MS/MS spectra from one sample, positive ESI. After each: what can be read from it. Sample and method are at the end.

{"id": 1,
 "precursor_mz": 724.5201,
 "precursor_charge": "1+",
 "peaks": [[93.0692, 13, "C7H9+"], [95.0846, 16, "C7H11+"], [105.0688, 10, "C8H9+"], [107.0845, 10, "C8H11+"], [109.1001, 7, "C8H13+"], [117.0689, 7, "C9H9+"], [119.0845, 22, "C9H11+"], [121.1000, 14, "C9H13+"], [129.0533, 17, "C6H9O3+"], [131.0847, 7, "C10H11+"], [133.0999, 17, "C10H13+"], [147.1151, 7, "C11H15+"], [157.0995, 9, "C12H13+"], [203.1773, 25, "C15H23+"], [266.2816, 34, "C18H36N+"], [269.2233, 11, "C20H29+"], [361.2701, 100, "C23H37O3+"], [364.2573, 61, "C18H39NO4P+"]]}
ID: Composition C41H75NO7P+; not identified further. Class: Glycerophospholipids. It comes off at 2658 s.

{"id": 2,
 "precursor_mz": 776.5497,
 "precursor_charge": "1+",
 "peaks": [[91.0536, 30, "C7H7+"], [93.0692, 38, "C7H9+"], [95.0848, 38, "C7H11+"], [105.0690, 25, "C8H9+"], [107.0846, 28, "C8H11+"], [109.1003, 16, "C8H13+"], [117.0689, 15, "C9H9+"], [119.0846, 30, "C9H11+"], [121.1001, 20, "C9H13+"], [131.0845, 24, "C10H11+"], [133.1001, 23, "C10H13+"], [145.0998, 14, "C11H13+"], [184.0719, 25, "C5H15NO4P+"], [198.0873, 79, "C6H17NO4P+"], [199.0909, 21], [292.2974, 61, "C20H38N+"], [387.2858, 100, "C25H39O3+"], [390.2732, 40, "C20H41NO4P+"]]}
ID: Composition C45H79NO7P+; not identified further. Class: Glycerophospholipids. It comes off at 2600 s.

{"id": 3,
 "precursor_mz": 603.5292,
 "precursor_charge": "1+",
 "peaks": [[93.0692, 26, "C7H9+"], [95.0848, 100, "C7H11+"], [97.1004, 54, "C7H13+"], [107.0846, 25, "C8H11+"], [109.1003, 67, "C8H13+"], [111.1158, 29, "C8H15+"], [121.1001, 77, "C9H13+"], [123.1158, 26, "C9H15+"], [135.1156, 70, "C10H15+"], [137.1313, 11, "C10H17+"], [149.1311, 34, "C11H17+"], [151.1468, 10, "C11H19+"], [153.1260, 11, "C10H17O+"], [163.1467, 13, "C12H19+"], [165.1624, 8, "C12H21+"], [247.2397, 21, "C18H31+"], [265.2505, 39, "C18H33O+"], [603.5301, 48, "precursor"]]}
ID: C39H71O4+; most likely C39H72O5 as [M+H-H2O]+. No structure assigned. Class: Glycerolipids. It comes off at 2755 s.

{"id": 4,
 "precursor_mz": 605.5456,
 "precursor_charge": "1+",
 "peaks": [[93.0692, 7, "C7H9+"], [95.0849, 67, "C7H11+"], [97.1006, 38, "C7H13+"], [107.0847, 7, "C8H11+"], [109.1004, 49, "C8H13+"], [111.1160, 22, "C8H15+"], [121.1003, 27, "C9H13+"], [123.1160, 24, "C9H15+"], [135.1158, 25, "C10H15+"], [137.1313, 9, "C10H17+"], [149.1313, 11, "C11H17+"], [151.1470, 6, "C11H19+"], [247.2400, 10, "C18H31+"], [265.2507, 24, "C18H33O+"], [267.2660, 7, "C18H35O+"], [493.2420, 9], [549.3062, 8], [605.5452, 100, "precursor"]]}
ID: Composition C39H73O4+; not identified further. Class: Glycerolipids. It comes off at 2195 s.

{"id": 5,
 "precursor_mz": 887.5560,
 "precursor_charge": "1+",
 "peaks": [[168.0142, 3], [184.0717, 17, "C9H12O4+•"], [188.0768, 2], [268.8203, 2], [269.2256, 4], [283.0169, 100, "C6H13NaO9P+"], [333.9312, 2], [341.3017, 5, "C21H41O3+"], [458.0730, 3], [460.1216, 2], [503.1828, 3], [605.5457, 19, "C39H73O4+"], [627.5310, 4, "C41H71O4+"], [828.5425, 3], [870.7519, 3]]}
ID: C45H85NaO13P+; most likely C45H85O13P as [M+Na]+. No structure assigned. Class: Glycerophospholipids. It comes off at 2198 s.

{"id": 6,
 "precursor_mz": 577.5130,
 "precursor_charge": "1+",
 "peaks": [[93.0693, 7, "C7H9+"], [95.0849, 72, "C7H11+"], [97.1005, 31, "C7H13+"], [107.0847, 7, "C8H11+"], [109.1003, 48, "C8H13+"], [111.1159, 15, "C8H15+"], [121.1002, 26, "C9H13+"], [123.1159, 23, "C9H15+"], [135.1157, 25, "C10H15+"], [137.1312, 10, "C10H17+"], [149.1313, 13, "C11H17+"], [151.1469, 7, "C11H19+"], [163.1467, 5, "C12H19+"], [165.1623, 6, "C12H21+"], [239.2350, 12, "C16H31O+"], [247.2400, 9, "C18H31+"], [265.2505, 21, "C18H33O+"], [577.5148, 100, "precursor"]]}
ID: C37H69O4+; most likely C37H70O5 as [M+H-H2O]+. No structure assigned. Class: Glycerolipids. It comes off at 2190 s.

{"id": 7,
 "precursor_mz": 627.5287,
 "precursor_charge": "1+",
 "peaks": [[91.0535, 32, "C7H7+"], [93.0691, 22, "C7H9+"], [95.0848, 52, "C7H11+"], [97.1004, 19, "C7H13+"], [105.0690, 25, "C8H9+"], [107.0847, 12, "C8H11+"], [109.1002, 31, "C8H13+"], [111.1158, 11, "C8H15+"], [119.0846, 33, "C9H11+"], [121.1002, 17, "C9H13+"], [123.1159, 15, "C9H15+"], [131.0846, 13, "C10H11+"], [133.1001, 31, "C10H13+"], [147.1155, 12, "C11H15+"], [203.1775, 21, "C15H23+"], [264.2665, 32], [265.2695, 27], [341.3019, 100, "C21H41O3+"]]}
ID: C41H71O4+; most likely C41H72O5 as [M+H-H2O]+. No structure assigned. Class: Glycerolipids. It comes off at 2226 s.

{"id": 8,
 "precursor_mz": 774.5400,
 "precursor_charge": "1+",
 "peaks": [[91.0536, 3], [93.0692, 4, "C7H9+"], [95.0848, 2], [105.0690, 3], [107.0847, 3], [119.0846, 4], [121.1000, 2], [124.9986, 2], [131.0843, 3], [133.1001, 2], [145.1002, 2], [184.0718, 100, "C5H15NO4P+"], [185.0754, 23], [186.0758, 7], [198.0873, 19, "C6H17NO4P+"], [292.2976, 7, "C20H38N+"], [385.2703, 24, "C25H37O3+"], [390.2727, 9, "C20H41NO4P+"]]}
ID: Composition C45H77NO7P+; not identified further. Class: Glycerophospholipids. It comes off at 2555 s.

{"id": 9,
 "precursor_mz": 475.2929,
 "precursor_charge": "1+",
 "peaks": [[91.0566, 2], [119.0838, 2], [188.0393, 1], [213.2722, 1], [251.0448, 25, "C12H12O4P+"], [279.6944, 1], [307.1066, 82, "C16H20O4P+ (loss of C12H24)"], [363.1686, 100, "C20H28O4P+ (loss of C8H16)"], [419.2307, 45, "C24H36O4P+ (loss of C4H8)"], [447.9739, 1]]}
ID: C28H44O4P+; most likely C28H43O4P as [M+H]+. No structure assigned. Class: Organic phosphoric acids and derivatives. It comes off at 2245 s.
Ranked candidates for C28H43O4P [M+H]+: 36% bis(2,4-ditert-butylphenyl) hydrogen phosphate, CC(C)(C)c1ccc(OP(=O)(O)Oc2ccc(C(C)(C)C)cc2C(C)(C)C)c(C(C)(C)C)c1; 64% not listed

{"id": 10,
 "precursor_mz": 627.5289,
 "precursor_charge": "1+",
 "peaks": [[91.0536, 70, "C7H7+"], [93.0692, 41, "C7H9+"], [95.0849, 100, "C7H11+"], [97.1005, 29, "C7H13+"], [105.0690, 48, "C8H9+"], [107.0846, 25, "C8H11+"], [109.1003, 49, "C8H13+"], [117.0689, 21, "C9H9+"], [119.0846, 66, "C9H11+"], [121.1001, 27, "C9H13+"], [123.1157, 22, "C9H15+"], [131.0844, 26, "C10H11+"], [133.1001, 45, "C10H13+"], [135.1156, 13, "C10H15+"], [145.0999, 16, "C11H13+"], [147.1154, 15, "C11H15+"], [203.1775, 20, "C15H23+"], [341.3020, 79, "C21H41O3+"]]}
ID: C41H71O4+; most likely C41H72O5 as [M+H-H2O]+. No structure assigned. Class: Glycerolipids. It comes off at 2723 s.

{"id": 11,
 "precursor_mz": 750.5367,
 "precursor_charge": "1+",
 "peaks": [[184.0243, 5], [185.0103, 2], [266.2540, 2], [294.3117, 1], [359.2492, 28], [361.2462, 11, "C19H38O4P+"], [364.2503, 82], [365.2681, 3], [366.2768, 2], [386.3483, 1], [387.2922, 38], [390.2750, 47], [392.2905, 100], [482.2771, 1], [510.4066, 1], [609.5571, 12, "C42H73O2+ (loss of CH4NO5P)"], [732.5532, 33], [733.2027, 1]]}
ID: Composition C43H77NO7P+; not identified further. Class: Glycerophospholipids. It comes off at 2783 s.

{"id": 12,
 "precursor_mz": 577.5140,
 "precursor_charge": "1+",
 "peaks": [[93.0692, 17, "C7H9+"], [95.0849, 100, "C7H11+"], [97.0641, 3], [97.1005, 39, "C7H13+"], [107.0847, 16, "C8H11+"], [109.1004, 62, "C8H13+"], [111.0795, 3], [111.1159, 16, "C8H15+"], [121.1002, 40, "C9H13+"], [123.1160, 26, "C9H15+"], [135.1157, 36, "C10H15+"], [137.1313, 10, "C10H17+"], [149.1313, 14, "C11H17+"], [151.1469, 4, "C11H19+"], [163.1466, 5, "C12H19+"], [247.2394, 4, "C18H31+"], [265.2504, 4, "C18H33O+"], [577.5134, 5, "precursor"]]}
ID: Composition C37H69O4+; not identified further. Class: Glycerolipids. It comes off at 2735 s.

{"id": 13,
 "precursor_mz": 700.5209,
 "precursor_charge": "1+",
 "peaks": [[93.0691, 2, "C7H9+"], [95.0849, 8, "C7H11+"], [97.1005, 2, "C7H13+"], [107.0847, 2, "C8H11+"], [109.1003, 4, "C8H13+"], [121.1003, 3, "C9H13+"], [123.1157, 3, "C9H15+"], [133.1000, 3, "C10H13+"], [135.1158, 2, "C10H15+"], [147.1154, 2, "C11H15+"], [149.1309, 2, "C11H17+"], [161.1312, 2, "C12H17+"], [263.2348, 3, "C18H31O+"], [266.2820, 15, "C18H36N+"], [311.2550, 4], [337.2707, 100, "C21H37O3+"], [339.2862, 2], [364.2578, 18, "C18H39NO4P+"]]}
ID: PE O-34:3, C39H74NO7P, [M+H]+ (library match). (ether phosphatidylethanolamine). It comes off at 2620 s.

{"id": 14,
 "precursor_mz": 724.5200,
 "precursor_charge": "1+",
 "peaks": [[93.0692, 11, "C7H9+"], [95.0848, 15, "C7H11+"], [105.0689, 13, "C8H9+"], [107.0847, 9, "C8H11+"], [117.0687, 8, "C9H9+"], [119.0845, 24, "C9H11+"], [121.1002, 14, "C9H13+"], [129.0535, 17, "C6H9O3+"], [131.0845, 11, "C10H11+"], [133.1000, 17, "C10H13+"], [147.1154, 9, "C11H15+"], [157.0995, 9, "C12H13+"], [171.1154, 8, "C13H15+"], [203.1776, 26, "C15H23+"], [266.2820, 36, "C18H36N+"], [269.2246, 10, "C20H29+"], [361.2706, 100, "C23H37O3+"], [364.2578, 58, "C18H39NO4P+"]]}
ID: Composition C41H75NO7P+; not identified further. Class: Glycerophospholipids. It comes off at 2722 s.

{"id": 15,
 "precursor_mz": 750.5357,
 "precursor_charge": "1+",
 "peaks": [[91.0536, 8, "C7H7+"], [93.0693, 10, "C7H9+"], [95.0848, 12, "C7H11+"], [105.0690, 8, "C8H9+"], [107.0846, 8, "C8H11+"], [119.0846, 13, "C9H11+"], [121.1003, 10, "C9H13+"], [131.0844, 7, "C10H11+"], [133.1000, 9, "C10H13+"], [147.1158, 6, "C11H15+"], [184.0719, 22, "C5H15NO4P+"], [203.1774, 8, "C15H23+"], [266.2818, 17, "C18H36N+"], [292.2972, 9, "C20H38N+"], [361.2703, 24, "C23H37O3+"], [364.2578, 27, "C18H39NO4P+"], [387.2857, 100, "C25H39O3+"], [390.2731, 17, "C20H41NO4P+"]]}
ID: Composition C43H77NO7P+; not identified further. Class: Glycerophospholipids. It comes off at 2653 s.

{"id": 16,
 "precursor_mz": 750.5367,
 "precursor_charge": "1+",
 "peaks": [[93.0693, 12, "C7H9+"], [95.0849, 14, "C7H11+"], [105.0690, 10, "C8H9+"], [107.0846, 11, "C8H11+"], [109.1003, 7, "C8H13+"], [119.0847, 14, "C9H11+"], [121.1003, 10, "C9H13+"], [129.0536, 8, "C6H9O3+"], [131.0845, 9, "C10H11+"], [133.1001, 11, "C10H13+"], [147.1154, 7, "C11H15+"], [203.1780, 10, "C15H23+"], [266.2820, 14, "C18H36N+"], [292.2976, 11, "C20H38N+"], [361.2706, 39, "C23H37O3+"], [364.2578, 28, "C18H39NO4P+"], [387.2859, 100, "C25H39O3+"], [390.2733, 24, "C20H41NO4P+"]]}
ID: Composition C43H77NO7P+; not identified further. Class: Glycerophospholipids. It comes off at 2588 s.

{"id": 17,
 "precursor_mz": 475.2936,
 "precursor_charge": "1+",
 "peaks": [[91.0567, 2], [112.9027, 1], [137.0343, 1], [145.1642, 1], [167.1716, 2], [244.7529, 2], [251.0444, 25, "C12H12O4P+"], [269.8005, 1], [307.1065, 100, "C16H20O4P+ (loss of C12H24)"], [331.3184, 1], [353.8171, 2], [363.1683, 98, "C20H28O4P+ (loss of C8H16)"], [419.2305, 37, "C24H36O4P+ (loss of C4H8)"], [429.1400, 1], [475.2889, 2, "precursor"]]}
ID: C28H44O4P+; most likely C28H43O4P as [M+H]+. No structure assigned. Class: Organic phosphoric acids and derivatives. It comes off at 2750 s.
Ranked candidates for C28H43O4P [M+H]+: 36% bis(2,4-ditert-butylphenyl) hydrogen phosphate, CC(C)(C)c1ccc(OP(=O)(O)Oc2ccc(C(C)(C)C)cc2C(C)(C)C)c(C(C)(C)C)c1; 64% not listed

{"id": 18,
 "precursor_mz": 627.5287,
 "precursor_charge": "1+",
 "peaks": [[91.0535, 43, "C7H7+"], [93.0691, 28, "C7H9+"], [95.0848, 72, "C7H11+"], [97.1004, 18, "C7H13+"], [105.0690, 31, "C8H9+"], [107.0846, 13, "C8H11+"], [109.1003, 39, "C8H13+"], [117.0689, 14, "C9H9+"], [119.0846, 43, "C9H11+"], [121.1002, 17, "C9H13+"], [123.1157, 18, "C9H15+"], [131.0844, 17, "C10H11+"], [133.1000, 32, "C10H13+"], [147.1152, 14, "C11H15+"], [203.1774, 20, "C15H23+"], [341.3018, 100, "C21H41O3+"], [459.2618, 17], [515.3234, 63]]}
ID: C41H71O4+; most likely C41H72O5 as [M+H-H2O]+. No structure assigned. Class: Glycerolipids. It comes off at 2320 s.

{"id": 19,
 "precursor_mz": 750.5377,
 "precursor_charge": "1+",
 "peaks": [[91.0535, 20, "C7H7+"], [93.0692, 22, "C7H9+"], [95.0848, 22, "C7H11+"], [107.0847, 16, "C8H11+"], [117.0689, 15, "C9H9+"], [119.0846, 27, "C9H11+"], [121.1001, 18, "C9H13+"], [131.0845, 21, "C10H11+"], [133.1001, 21, "C10H13+"], [184.0719, 80, "C5H15NO4P+"], [185.0754, 19], [266.2820, 18, "C18H36N+"], [294.3128, 29, "C20H40N+"], [359.2550, 69, "C23H35O3+"], [361.2702, 16, "C23H37O3+"], [364.2578, 28, "C18H39NO4P+"], [387.2858, 100, "C25H39O3+"], [392.2886, 45, "C20H43NO4P+"]]}
ID: Composition C43H77NO7P+; not identified further. Class: Glycerophospholipids. It comes off at 2715 s.

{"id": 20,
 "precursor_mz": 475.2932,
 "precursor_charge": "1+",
 "peaks": [[91.0570, 2], [95.0258, 1], [95.0862, 1], [251.0447, 29, "C12H12O4P+"], [295.8206, 1], [307.1068, 96, "C16H20O4P+ (loss of C12H24)"], [350.7704, 1], [363.1687, 100, "C20H28O4P+ (loss of C8H16)"], [367.1824, 1], [395.7365, 1], [401.2230, 1], [419.2307, 36, "C24H36O4P+ (loss of C4H8)"], [470.7385, 1], [475.2943, 2, "precursor"]]}
ID: C28H44O4P+; most likely C28H43O4P as [M+H]+. No structure assigned. Class: Organic phosphoric acids and derivatives. It comes off at 2430 s.
Ranked candidates for C28H43O4P [M+H]+: 36% bis(2,4-ditert-butylphenyl) hydrogen phosphate, CC(C)(C)c1ccc(OP(=O)(O)Oc2ccc(C(C)(C)C)cc2C(C)(C)C)c(C(C)(C)C)c1; 64% not listed

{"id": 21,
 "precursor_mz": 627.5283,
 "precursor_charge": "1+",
 "peaks": [[91.0536, 19, "C7H7+"], [93.0692, 14, "C7H9+"], [95.0848, 38, "C7H11+"], [97.1005, 13, "C7H13+"], [105.0690, 18, "C8H9+"], [107.0846, 10, "C8H11+"], [109.1003, 23, "C8H13+"], [117.0689, 9, "C9H9+"], [119.0846, 27, "C9H11+"], [121.1001, 10, "C9H13+"], [123.1159, 12, "C9H15+"], [131.0844, 10, "C10H11+"], [133.1000, 22, "C10H13+"], [147.1156, 9, "C11H15+"], [203.1776, 19, "C15H23+"], [341.3019, 100, "C21H41O3+"], [395.3121, 8, "C24H43O4+"], [627.5298, 16, "precursor"]]}
ID: C41H71O4+; most likely C41H72O5 as [M+H-H2O]+. No structure assigned. Class: Glycerolipids. It comes off at 2786 s.

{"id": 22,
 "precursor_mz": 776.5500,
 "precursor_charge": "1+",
 "peaks": [[91.0533, 4], [93.0692, 5, "C7H9+"], [95.0848, 4, "C7H11+"], [105.0692, 4], [107.0846, 3], [117.0692, 2], [119.0847, 4, "C9H11+"], [121.1001, 3], [131.0842, 3], [133.0999, 3], [135.1162, 3], [184.0718, 100, "C5H15NO4P+"], [185.0753, 20], [186.0761, 8], [198.0873, 4, "C6H17NO4P+"], [292.2978, 10, "C20H38N+"], [387.2854, 66, "C25H39O3+"], [390.2729, 16, "C20H41NO4P+"]]}
ID: Composition C45H79NO7P+; not identified further. Class: Glycerophospholipids. It comes off at 2664 s.

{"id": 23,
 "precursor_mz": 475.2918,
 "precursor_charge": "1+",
 "peaks": [[104.0637, 1], [108.0326, 1], [113.0911, 1], [117.8843, 1], [144.1680, 1], [170.7999, 1], [251.0446, 24, "C12H12O4P+"], [286.3572, 1], [287.7337, 1], [307.1065, 85, "C16H20O4P+ (loss of C12H24)"], [324.2039, 1], [341.7930, 2], [363.1685, 100, "C20H28O4P+ (loss of C8H16)"], [378.4411, 1], [402.9485, 2], [403.1429, 1], [419.2306, 34, "C24H36O4P+ (loss of C4H8)"], [475.2928, 2, "precursor"]]}
ID: C28H44O4P+; most likely C28H43O4P as [M+H]+. No structure assigned. Class: Organic phosphoric acids and derivatives. It comes off at 2369 s.
Ranked candidates for C28H43O4P [M+H]+: 36% bis(2,4-ditert-butylphenyl) hydrogen phosphate, CC(C)(C)c1ccc(OP(=O)(O)Oc2ccc(C(C)(C)C)cc2C(C)(C)C)c(C(C)(C)C)c1; 64% not listed

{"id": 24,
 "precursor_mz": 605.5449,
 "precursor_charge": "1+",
 "peaks": [[93.0692, 6, "C7H9+"], [95.0848, 65, "C7H11+"], [97.1004, 37, "C7H13+"], [107.0846, 7, "C8H11+"], [109.1003, 45, "C8H13+"], [111.1159, 19, "C8H15+"], [121.1001, 25, "C9H13+"], [123.1158, 26, "C9H15+"], [135.1156, 27, "C10H15+"], [137.1312, 11, "C10H17+"], [149.1313, 12, "C11H17+"], [151.1470, 7, "C11H19+"], [163.1466, 6, "C12H19+"], [165.1626, 5, "C12H21+"], [247.2395, 11, "C18H31+"], [265.2503, 23, "C18H33O+"], [267.2662, 8, "C18H35O+"], [605.5446, 100, "precursor"]]}
ID: C39H73O4+; most likely C39H74O5 as [M+H-H2O]+. No structure assigned. Class: Glycerolipids. It comes off at 2270 s.

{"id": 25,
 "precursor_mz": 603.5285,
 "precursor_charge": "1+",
 "peaks": [[93.0692, 20, "C7H9+"], [95.0848, 100, "C7H11+"], [97.1004, 53, "C7H13+"], [107.0846, 21, "C8H11+"], [109.1003, 63, "C8H13+"], [111.1159, 24, "C8H15+"], [121.1002, 64, "C9H13+"], [123.1158, 22, "C9H15+"], [135.1156, 64, "C10H15+"], [137.1313, 9, "C10H17+"], [149.1311, 32, "C11H17+"], [151.1469, 9, "C11H19+"], [153.1261, 8, "C10H17O+"], [163.1467, 13, "C12H19+"], [165.1623, 8, "C12H21+"], [247.2397, 19, "C18H31+"], [265.2505, 36, "C18H33O+"], [603.5298, 47, "precursor"]]}
ID: C39H71O4+; most likely C39H72O5 as [M+H-H2O]+. No structure assigned. Class: Glycerolipids. It comes off at 2692 s.

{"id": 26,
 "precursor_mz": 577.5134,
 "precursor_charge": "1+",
 "peaks": [[93.0692, 12, "C7H9+"], [95.0849, 100, "C7H11+"], [97.1005, 44, "C7H13+"], [107.0847, 13, "C8H11+"], [109.1004, 66, "C8H13+"], [111.1160, 18, "C8H15+"], [121.1002, 36, "C9H13+"], [123.1159, 30, "C9H15+"], [135.1158, 33, "C10H15+"], [137.1314, 13, "C10H17+"], [149.1312, 17, "C11H17+"], [151.1468, 7, "C11H19+"], [163.1467, 6, "C12H19+"], [165.1627, 7, "C12H21+"], [239.2350, 10, "C16H31O+"], [247.2398, 10, "C18H31+"], [265.2506, 19, "C18H33O+"], [577.5149, 52, "precursor"]]}
ID: Composition C37H69O4+; not identified further. Class: Glycerolipids. It comes off at 2671 s.

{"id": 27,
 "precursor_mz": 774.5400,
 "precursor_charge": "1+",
 "peaks": [[91.0536, 9, "C7H7+"], [93.0692, 12, "C7H9+"], [95.0849, 9, "C7H11+"], [105.0690, 8, "C8H9+"], [107.0846, 6, "C8H11+"], [117.0690, 5, "C9H9+"], [119.0845, 12, "C9H11+"], [121.1001, 5, "C9H13+"], [131.0845, 9, "C10H11+"], [133.1001, 5, "C10H13+"], [145.0997, 6, "C11H13+"], [147.1156, 3], [184.0718, 81, "C5H15NO4P+"], [185.0756, 18], [186.0761, 7], [292.2974, 18, "C20H38N+"], [385.2703, 100, "C25H37O3+"], [390.2733, 36, "C20H41NO4P+"]]}
ID: Composition C45H77NO7P+; not identified further. Class: Glycerophospholipids. It comes off at 2490 s.

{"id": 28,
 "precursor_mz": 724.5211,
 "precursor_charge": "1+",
 "peaks": [[93.0691, 10, "C7H9+"], [95.0849, 14, "C7H11+"], [105.0690, 15, "C8H9+"], [107.0848, 12, "C8H11+"], [109.1001, 9, "C8H13+"], [117.0691, 9, "C9H9+"], [119.0846, 26, "C9H11+"], [121.1003, 13, "C9H13+"], [129.0535, 19, "C6H9O3+"], [131.0845, 10, "C10H11+"], [133.0999, 13, "C10H13+"], [147.1158, 9, "C11H15+"], [157.0998, 9, "C12H13+"], [203.1776, 27, "C15H23+"], [266.2822, 39, "C18H36N+"], [269.2243, 13, "C20H29+"], [361.2707, 100, "C23H37O3+"], [364.2578, 64, "C18H39NO4P+"]]}
ID: Composition C41H75NO7P+; not identified further. Class: Glycerophospholipids. It comes off at 2595 s.

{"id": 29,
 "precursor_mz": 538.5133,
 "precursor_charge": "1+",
 "peaks": [[149.0435, 51], [150.0422, 9], [151.0401, 11], [167.0543, 16], [264.2661, 61, "C18H34N+"], [266.2813, 15, "C18H36N+"], [281.0489, 32], [282.0495, 13], [283.0463, 48], [284.2924, 18, "C18H38NO+"], [299.0591, 60], [300.0588, 30], [301.0566, 61], [346.9699, 18], [417.0304, 35], [520.5039, 11, "C34H66NO2+ (loss of H2O)"], [521.9141, 9], [538.5143, 100, "precursor"]]}
ID: [M+H]+ of Cer 18:1;O2/16:0, C34H67NO3 (rule-based lipid annotation). It comes off at 2649 s.

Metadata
Source: Homo sapiens
Mass spectrometer: LTQ Orbitrap Velos
Study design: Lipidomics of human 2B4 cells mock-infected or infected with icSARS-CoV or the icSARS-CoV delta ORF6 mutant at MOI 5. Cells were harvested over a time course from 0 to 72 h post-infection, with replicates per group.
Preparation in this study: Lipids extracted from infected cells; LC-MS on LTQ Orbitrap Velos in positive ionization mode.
Run details: material: cells; time: 48 h post-infection; strain: 2B4; method: lipidomics, positive ionization, LTQ Orbitrap Velos; treatment: icSARS-CoV delta ORF6 mutant infection; dose: MOI 5
Dataset: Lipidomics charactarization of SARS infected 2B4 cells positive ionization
